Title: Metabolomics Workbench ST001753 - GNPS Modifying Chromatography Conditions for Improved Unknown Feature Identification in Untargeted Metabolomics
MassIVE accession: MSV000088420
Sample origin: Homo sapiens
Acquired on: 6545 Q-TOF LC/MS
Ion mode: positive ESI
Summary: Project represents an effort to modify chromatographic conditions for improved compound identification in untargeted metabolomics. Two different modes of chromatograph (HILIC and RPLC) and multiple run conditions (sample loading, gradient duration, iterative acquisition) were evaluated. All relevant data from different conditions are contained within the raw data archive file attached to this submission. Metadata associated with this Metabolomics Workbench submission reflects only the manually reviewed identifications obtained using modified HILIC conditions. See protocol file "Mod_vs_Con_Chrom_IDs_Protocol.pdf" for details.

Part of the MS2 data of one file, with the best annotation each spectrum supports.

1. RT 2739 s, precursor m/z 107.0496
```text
    42.977/3.0
    51.024/2.2
    56.941/8.7
    62.982/9.7
    65.039/7.2 (C5H5+ loss of C2H2O)
    67.055/15.0
    72.937/5.8
    77.038/100.0 (C6H5+ loss of CH2O)
    79.055/24.8 (C6H7+ loss of CO)
    80.049/3.4
    81.031/4.7
    91.054/47.6
    92.058/2.7
    93.057/5.5
    107.048/36.8
```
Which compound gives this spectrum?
Ion formula C7H7O+; adduct and structure open. Confidence 1.00.

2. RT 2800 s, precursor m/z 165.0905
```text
    41.038/45.6 (C3H5+)
    43.018/34.6 (C2H3O+)
    43.054/15.7 (C3H7+)
    44.022/17.9
    51.022/18.7 (C4H3+)
    55.054/93.0 (C4H7+)
    57.069/7.6
    65.037/6.8
    67.054/95.9 (C5H7+ loss of C5H6O2)
    79.053/21.3
    81.034/35.3 (C5H5O+ loss of C5H8O)
    81.069/93.2 (C6H9+ loss of C4H4O2)
    83.047/13.7
    91.054/15.3 (C7H7+ loss of C3H6O2)
    95.086/50.2 (C7H11+ loss of C3H2O2)
    97.027/12.4 (C5H5O2+ loss of C5H8)
    97.967/31.1
    105.070/100.0 (C8H9+ loss of C2H4O2)
    108.020/9.7
    119.086/72.5 (C9H11+ loss of CH2O2)
    137.098/8.6
    146.963/13.9
```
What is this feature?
Ion formula C10H13O2+; adduct and structure open. Confidence 1.00.

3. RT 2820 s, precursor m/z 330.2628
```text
    60.080/6.6
    85.027/100.0
    87.042/6.9
    95.081/4.8
    100.110/6.3
    144.104/6.5
    147.119/4.5
    155.085/5.9 (C12H11+)
    166.868/13.2
    189.164/4.7
    215.012/5.4
    216.003/6.0
    253.880/7.5
    265.111/5.1
    266.066/6.5
    271.108/6.3
    271.135/5.0
    271.190/5.0 (C15H27O4+ loss of C3H9N)
    283.104/7.1
    295.103/4.5
    299.134/25.7
    330.260/20.5 (C18H36NO4+ (precursor))
```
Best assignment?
[M+H]+ of CAR 11:0, C18H35NO4 (rule-based lipid annotation).
